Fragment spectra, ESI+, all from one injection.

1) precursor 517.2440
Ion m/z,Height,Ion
95.050,325,C6H7O+
123.042,260,
123.082,237,
157.101,249,C12H13+
159.081,344,C11H11O+
161.097,240,C11H13O+
173.097,411,C12H13O+
185.097,999,C13H13O+
199.112,489,C14H15O+
215.108,245,C14H15O2+
223.113,330,C16H15O+
227.107,266,
237.125,386,
245.119,527,C15H17O3+
263.143,333,
333.187,344,C23H25O2+
351.196,356,
379.191,401,C24H27O4+
-> C28H37O9+; most likely C28H36O9 as [M+H]+. No structure assigned. tR 5.3 min.

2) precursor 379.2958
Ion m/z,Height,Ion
81.071,194,C6H9+
135.081,179,C9H11O+
147.082,457,C10H11O+
151.076,268,C9H11O2+
157.102,223,C12H13+
161.098,225,C11H13O+
163.077,341,C10H11O2+
175.076,284,C11H11O2+
175.113,246,C12H15O+
189.092,182,C12H13O2+
245.191,463,C17H25O+
255.176,241,
273.185,447,
290.212,187,C18H28NO2+ (loss of C4H11NO)
344.259,999,C22H34NO2+ (loss of H2O + NH3)
345.262,256,
361.286,777,C22H37N2O2+ (loss of H2O)
362.288,208,
-> Best ion formula, uncertain: C22H39N2O3+. tR 5.4 min.

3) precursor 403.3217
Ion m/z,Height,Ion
95.087,179,C7H11+
107.088,188,
109.102,217,C8H13+
119.086,220,C9H11+
121.103,220,
145.103,314,C11H13+
147.118,257,C11H15+
159.118,342,C12H15+
199.146,165,
201.163,200,
213.164,349,C16H21+
215.180,208,C16H23+
227.181,270,C17H23+
241.195,232,
253.197,389,
255.212,296,C19H27+
367.301,244,C26H39O+ (loss of 2 H2O)
385.311,999,C26H41O2+ (loss of H2O)
-> The ion is C26H43O3+. Likely class: Steroids and steroid derivatives. tR 5.6 min.

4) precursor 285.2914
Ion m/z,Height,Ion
69.073,58,
86.098,999,C5H12N+
93.071,46,C7H9+
95.087,130,C7H11+
109.065,51,C7H9O+
109.101,102,C8H13+
123.082,58,
125.059,42,
133.103,68,C10H13+
139.007,63,
139.078,54,
149.097,47,
163.111,54,
183.176,104,C12H23O+
200.201,94,
268.264,340,C17H34NO+ (loss of NH3)
269.267,48,
285.288,137,
-> C17H37N2O+; most likely C17H36N2O as [M+H]+. No structure assigned. tR 5.8 min.

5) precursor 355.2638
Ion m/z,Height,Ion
107.086,126,C8H11+
109.102,127,C8H13+
119.087,112,C9H11+
133.102,119,C10H13+
145.102,931,C11H13+
146.107,112,
147.118,225,C11H15+
149.133,387,C11H17+
159.118,164,C12H15+
161.133,154,C12H17+
185.133,108,C14H17+
199.149,287,C15H19+
201.164,132,C15H21+
213.166,159,C16H21+
227.181,123,C17H23+
309.259,999,C23H33+ (loss of CH2O2)
310.262,192,
355.264,291,C24H35O2+ (precursor)
-> The ion is C24H35O2+. Likely class: Steroids and steroid derivatives. May be an in-source fragment. tR 6.2 min.

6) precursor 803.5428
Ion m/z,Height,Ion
411.251,204,
412.255,65,
413.267,999,C24H38NaO4+
414.271,287,
415.273,40,
-> The ion is C48H76NaO8+. Likely class: Steroids and steroid derivatives. tR 6.2 min.

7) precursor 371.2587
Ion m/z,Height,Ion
105.071,121,C8H9+
119.087,144,C9H11+
133.102,155,C10H13+
145.102,665,C11H13+
147.118,999,C11H15+
157.101,117,C12H13+
159.118,213,C12H15+
161.133,181,C12H17+
173.134,109,C13H17+
197.133,159,C15H17+
199.149,311,C15H19+
211.149,174,C16H19+
213.164,257,C16H21+
307.245,200,C23H31+ (loss of CH2O2 + H2O)
309.258,156,
325.253,619,C23H33O+ (loss of CH2O2)
326.256,149,
353.249,144,C24H33O2+ (loss of H2O)
-> The ion is C24H35O3+. Likely class: Steroids and steroid derivatives. tR 6.2 min.

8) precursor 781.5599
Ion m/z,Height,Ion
309.259,323,C23H33+
310.262,87,
325.254,219,C23H33O+
326.256,45,
337.252,159,
338.257,70,
353.248,73,C24H33O2+
355.264,999,C24H35O2+
356.268,294,
357.277,45,
371.259,485,C24H35O3+
372.262,189,
373.275,939,C24H37O3+
374.278,207,
389.270,91,C24H37O4+
391.284,307,
392.289,53,
437.196,76,
-> The ion is C48H77O8+. Likely class: Steroids and steroid derivatives. tR 6.3 min.

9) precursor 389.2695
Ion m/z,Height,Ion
107.087,151,C8H11+
119.087,152,C9H11+
133.102,198,C10H13+
145.102,461,C11H13+
147.118,999,C11H15+
159.118,209,C12H15+
161.133,190,C12H17+
171.118,162,C13H15+
197.132,186,
199.149,305,C15H19+
211.150,193,C16H19+
213.164,365,C16H21+
307.243,285,C23H31+ (loss of CH6O4)
325.254,965,C23H33O+ (loss of CH2O2 + H2O)
326.258,164,
335.236,193,
353.248,273,C24H33O2+ (loss of 2 H2O)
371.259,179,C24H35O3+ (loss of H2O)
-> The ion is C24H37O4+. Likely class: Steroids and steroid derivatives. tR 6.3 min.

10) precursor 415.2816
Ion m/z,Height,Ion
107.087,66,C8H11+
119.087,63,C9H11+
121.102,66,
133.101,75,C10H13+
135.117,86,C10H15+
147.119,85,C11H15+
161.134,119,C12H17+
175.148,64,
189.165,62,C14H21+
201.166,67,C15H21+
215.181,68,C16H23+
221.155,82,C14H21O2+
261.187,61,C17H25O2+
357.279,513,C22H38NaO2+ (loss of C2H2O2)
358.283,129,
395.227,91,
413.237,117,
415.282,999,C24H40NaO4+ (precursor)
-> The ion is C24H40NaO4+. Likely class: Steroids and steroid derivatives. tR 6.5 min.

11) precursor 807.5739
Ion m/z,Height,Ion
357.280,56,
358.282,22,
413.177,26,
413.268,404,C24H38NaO4+
414.270,121,
415.193,28,
415.283,999,C24H40NaO4+
416.286,291,
417.289,43,
433.293,67,C33H37+
434.301,22,
-> The ion is C48H80NaO8+. Likely class: Steroids and steroid derivatives. tR 6.5 min.

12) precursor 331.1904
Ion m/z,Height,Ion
123.083,228,
153.093,99,
165.091,133,
173.062,159,
175.075,97,
183.080,100,
187.074,93,
191.108,333,C12H15O2+
197.098,156,C14H13O+
197.134,102,C15H17+
211.111,126,
215.107,999,C14H15O2+
217.123,112,C14H17O2+
225.128,431,C16H17O+
229.125,154,C15H17O2+
243.141,156,
267.176,413,C19H23O+ (loss of CH2O2 + H2O)
285.186,721,C19H25O2+ (loss of CH2O2)
-> Level 3: C20H26O4 | [M+H]+ | carnosol or isomer | CC(C)c1cc2c(c(O)c1O)C13CCCC(C)(C)C1CC2OC3=O. (Lipids and lipid-like molecules / Prenol lipids). tR 6.6 min.

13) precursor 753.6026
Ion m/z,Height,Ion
135.118,73,C10H15+
149.134,117,C11H17+
163.149,94,C12H19+
177.165,70,C13H21+
181.123,41,C11H17O2+
191.180,40,
195.139,108,C12H19O2+
209.155,67,C13H21O2+
223.171,44,C14H23O2+
235.171,37,
245.227,44,C18H29+
249.186,84,C16H25O2+
263.202,77,C17H27O2+
323.275,120,C24H35+
341.285,177,C24H37O+
342.288,43,
359.296,999,C24H39O2+
360.299,278,
-> The ion is C48H81O6+. Likely class: Steroids and steroid derivatives. tR 7.4 min.

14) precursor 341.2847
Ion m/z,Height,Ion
95.087,289,C7H11+
107.087,434,C8H11+
109.102,484,C8H13+
119.087,311,C9H11+
121.102,500,
133.102,430,C10H13+
135.118,516,C10H15+
145.102,401,C11H13+
147.118,504,C11H15+
149.133,370,C11H17+
159.118,506,C12H15+
161.133,521,C12H17+
185.133,290,C14H17+
187.149,478,C14H19+
213.165,721,C16H21+
227.180,370,C17H23+
323.275,999,C24H35+ (loss of H2O)
341.285,397,C24H37O+ (precursor)
-> The ion is C24H37O+. Likely class: Steroids and steroid derivatives. tR 7.4 min.

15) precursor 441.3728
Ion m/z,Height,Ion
95.087,912,C7H11+
107.087,629,C8H11+
109.103,477,C8H13+
119.086,413,C9H11+
121.102,839,
133.102,678,C10H13+
135.118,889,C10H15+
147.118,569,C11H15+
149.133,579,C11H17+
159.117,466,C12H15+
161.133,772,C12H17+
163.149,999,C12H19+
175.149,790,C13H19+
189.165,508,C14H21+
203.180,534,C15H23+
215.181,620,C16H23+
229.196,804,C17H25+
423.365,522,C30H47O+ (loss of H2O)
-> The ion is C30H49O2+. tR 7.7 min.

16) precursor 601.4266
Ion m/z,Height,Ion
119.086,153,C9H11+
121.102,201,
123.043,181,
123.082,210,
133.103,147,C10H13+
137.058,136,
147.082,164,C10H11O+
159.118,200,C12H15+
165.092,736,C10H13O2+
181.084,207,
197.081,147,
203.144,257,C14H19O+
209.079,230,
221.155,999,C14H21O2+
222.158,156,
223.095,141,
313.163,143,
329.156,224,C23H21O2+
-> The ion is C40H57O4+. Likely class: Prenol lipids. tR 9.0 min.

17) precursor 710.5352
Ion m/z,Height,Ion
123.043,127,
145.102,203,C11H13+
149.134,118,C11H17+
215.182,100,C16H23+
227.144,133,C16H19O+
245.154,208,C16H21O2+
309.259,999,C23H33+
310.263,210,
319.243,182,C24H31+
329.157,111,C23H21O2+
337.253,551,C24H33O+
338.256,161,
355.264,792,C24H35O2+
356.269,284,
412.286,240,C26H38NO3+
414.301,169,
430.295,487,
431.299,158,
-> C44H72NO6+; most likely C44H71NO6 as [M+H]+. No structure assigned. Likely class: Steroids and steroid derivatives. tR 10.2 min.
Ranked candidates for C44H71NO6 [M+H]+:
  CCCCCC=CCC=CCCCCCCCC(=O)OC1CCC2(C)C(CCC3C2CC(=O)C2(C)C(C(C)CCC(=O)NCC(=O)O)CCC32)C1 (in silico) (0.21)
  not listed (0.79)

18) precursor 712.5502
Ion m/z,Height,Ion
123.042,77,
123.082,48,
158.083,74,C7H12NO3+
161.133,52,C12H17+
181.085,44,
201.164,69,C15H21+
211.149,54,C16H19+
215.181,126,C16H23+
229.159,65,C16H21O+
255.122,47,
278.177,51,C16H24NO3+
321.259,145,C24H33+
329.157,58,C23H21O2+
339.270,313,C24H35O+
340.273,87,
414.301,999,
415.304,314,
416.309,59,
-> The ion is C44H74NO6+. Likely class: Steroids and steroid derivatives. tR 10.4 min.

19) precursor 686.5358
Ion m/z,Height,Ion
123.043,131,
123.081,130,
145.101,235,C11H13+
149.133,120,C11H17+
181.084,137,
227.143,131,
245.154,190,
255.121,162,
309.259,999,C23H33+
310.263,200,
329.159,174,
337.254,506,C24H33O+
338.256,140,
355.264,795,C24H35O2+
356.268,171,
385.185,117,
412.285,196,C23H40O6+•
430.296,390,C26H40NO4+
-> C42H72NO6+; most likely C42H71NO6 as [M+H]+. No structure assigned. Likely class: Steroids and steroid derivatives. tR 10.6 min.
Ranked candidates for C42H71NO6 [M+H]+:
  CCCCCCCCCCCCCCCC(=O)OC1CCC2(C)C(CCC3C2CC(=O)C2(C)C(C(C)CCC(=O)NCC(=O)O)CCC32)C1 (in silico) (0.22)
  not listed (0.78)

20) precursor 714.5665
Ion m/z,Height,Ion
121.102,52,
123.043,67,
123.082,56,
149.133,56,C11H17+
158.081,90,C7H12NO3+
161.133,76,C12H17+
181.085,56,
201.165,67,C15H21+
209.079,57,
211.149,69,C16H19+
215.180,134,C16H23+
229.160,92,C16H21O+
321.258,157,C24H33+
322.262,51,
339.270,376,C24H35O+
340.273,71,
414.301,999,
415.303,248,
-> The ion is C44H76NO6+. Likely class: Steroids and steroid derivatives. tR 10.9 min.

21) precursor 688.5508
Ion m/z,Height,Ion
123.043,79,
123.082,106,
137.059,82,
147.119,74,C11H15+
158.082,106,C7H12NO3+
181.086,111,
209.081,103,
215.181,104,C16H23+
229.159,95,C16H21O+
255.122,128,
321.259,234,C24H33+
329.160,176,
339.270,364,C24H35O+
340.271,83,
385.181,87,
387.199,79,
414.301,999,
415.303,301,
-> C42H74NO6+; most likely C42H73NO6 as [M+H]+. No structure assigned. Likely class: Steroids and steroid derivatives. tR 10.9 min.
Ranked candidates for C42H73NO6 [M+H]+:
  CCCCCCCCCCCCCCCC(=O)OC1CCC2(C)C(CCC3C2CC(O)C2(C)C(C(C)CCC(=O)NCC(=O)O)CCC32)C1 (0.43)
  CCCCCCCCCCCCCCCC(=O)OC1CC2C(CCC3CC(O)CCC32C)C2CCC(C(C)CCC(=O)NCC(=O)O)C12C (in silico) (0.03)
  CCCCCCCCCCCCCCCC(=O)OC1CC2CC(O)CCC2(C)C2CCC3(C)C(C(C)CCC(=O)NCC(=O)O)CCC3C12 (in silico) (0.03)
  not listed (0.51)

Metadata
Organism listed for the study: Homo sapiens
MS platform: maXis
Method: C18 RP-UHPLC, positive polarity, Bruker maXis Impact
Extract: ethanol
Study: CIAO C18-LC-MS/MS Positive Polarity
Keywords: fecal, plasma, food
